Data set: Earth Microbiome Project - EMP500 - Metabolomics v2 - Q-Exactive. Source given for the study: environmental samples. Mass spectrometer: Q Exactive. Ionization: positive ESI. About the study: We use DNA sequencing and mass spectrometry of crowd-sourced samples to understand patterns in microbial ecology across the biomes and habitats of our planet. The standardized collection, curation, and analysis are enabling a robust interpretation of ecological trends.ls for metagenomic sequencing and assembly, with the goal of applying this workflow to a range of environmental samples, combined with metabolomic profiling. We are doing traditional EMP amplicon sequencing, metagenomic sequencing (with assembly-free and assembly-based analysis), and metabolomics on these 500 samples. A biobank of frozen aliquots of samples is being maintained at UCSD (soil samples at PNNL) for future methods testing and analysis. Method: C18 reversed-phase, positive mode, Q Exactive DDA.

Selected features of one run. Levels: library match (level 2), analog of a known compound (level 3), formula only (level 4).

{"spectrum_id": 1, "precursor_charge": "1+", "precursor_mz": 202.0684, "retention_time_s": 18, "peak_mz": [57.0703, 62.0604, 85.0648, 102.0913, 112.0369, 113.0211, 123.1166, 143.0314, 143.0704, 146.1175, 191.9892, 202.0682], "i": [3, 35, 6, 100, 3, 5, 3, 22, 3, 3, 4, 16], "label": ["C4H9+", "C2H8NO+", "C5H9O+", "", "C3H7NNaO2+ (loss of C3H6O3)", "C3H6NaO3+ (loss of C3H7NO2)", "", "C4H8NaO4+ (loss of C2H5NO)", "", "", "", "C6H13NNaO5+ (precursor)"]}
Result: Putatively 2-amino-3,4,5,6-tetrahydroxyhexanal (C6H13NO5, [M+Na]+): NC(C=O)C(O)C(O)C(O)CO A positional isomer or stereoisomer could give the same spectrum. Belongs to Organic oxygen compounds / Organooxygen compounds.

{"spectrum_id": 2, "precursor_charge": "1+", "precursor_mz": 281.1494, "retention_time_s": 32, "peak_mz": [68.9192, 84.0808, 84.9597, 107.0490, 122.0711, 123.0790, 130.0863, 137.1337, 147.1124, 154.8755, 197.8446, 218.1175, 281.1500], "i": [3, 100, 4, 10, 4, 12, 7, 3, 4, 3, 3, 40, 21], "label": ["", "C5H10N+", "", "C7H7O+", "", "", "C6H12NO2+", "", "C6H15N2O2+", "", "", "C13H16NO2+ (loss of CH5NO2)", "C14H21N2O4+ (precursor)"]}
Result: Likely formula C14H20N2O4 ([M+H]+, ion C14H21N2O4+). Likely class: Carboxylic acids and derivatives. Estimated probability 0.91.
Ranked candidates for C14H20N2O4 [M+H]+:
  NC(CCCCNC(=O)Cc1ccccc1O)C(=O)O (in silico), p=17%
  NCCCCC(NC(=O)Cc1ccccc1O)C(=O)O (in silico), p=3%
  none of these, p=80%

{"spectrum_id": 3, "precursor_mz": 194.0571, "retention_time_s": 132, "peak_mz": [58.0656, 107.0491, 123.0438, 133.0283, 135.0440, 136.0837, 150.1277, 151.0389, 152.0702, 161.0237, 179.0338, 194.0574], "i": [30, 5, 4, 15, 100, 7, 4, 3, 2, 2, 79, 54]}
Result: Unassigned.

{"spectrum_id": 4, "precursor_charge": "1+", "precursor_mz": 237.1098, "retention_time_s": 140, "peak_mz": [69.0343, 71.0496, 76.1018, 99.0441, 109.0651, 135.0437, 135.0809, 149.0961, 159.0801, 163.0747, 172.1472, 173.0968, 177.0913, 179.1067, 187.7999, 191.1061, 213.9226, 219.1017, 219.1359, 237.1099], "i": [2, 2, 2, 10, 6, 7, 3, 5, 5, 3, 2, 4, 11, 3, 3, 5, 3, 7, 4, 100], "label": ["C4H5O+", "C4H7O+", "", "C5H7O2+", "C7H9O+", "C8H7O2+", "C9H11O+", "C10H13O+ (loss of CH5NaO3)", "C11H11O+ (loss of H7NaO3)", "C10H11O2+ (loss of CH7NaO2)", "", "", "C11H13O2+ (loss of H5NaO2)", "C11H15O2+ (loss of H3NaO2)", "", "", "", "", "", "C11H18NaO4+ (precursor)"]}
Result: Ion formula C11H18NaO4+; adduct and structure open. Another ion of the same compound would help confirm this. Estimated probability 0.91.

{"spectrum_id": 5, "precursor_charge": "1+", "precursor_mz": 328.1543, "retention_time_s": 161, "peak_mz": [211.0752, 251.1068, 253.0858, 269.1172, 270.1130, 328.1536], "i": [100, 4, 2, 62, 3, 31], "label": ["C14H11O2+", "", "", "C17H17O3+ (loss of C2H5NO)", "", "C19H22NO4+ (precursor)"]}
Result: Ion formula C19H22NO4+; adduct and structure open. Estimated probability 1.00.
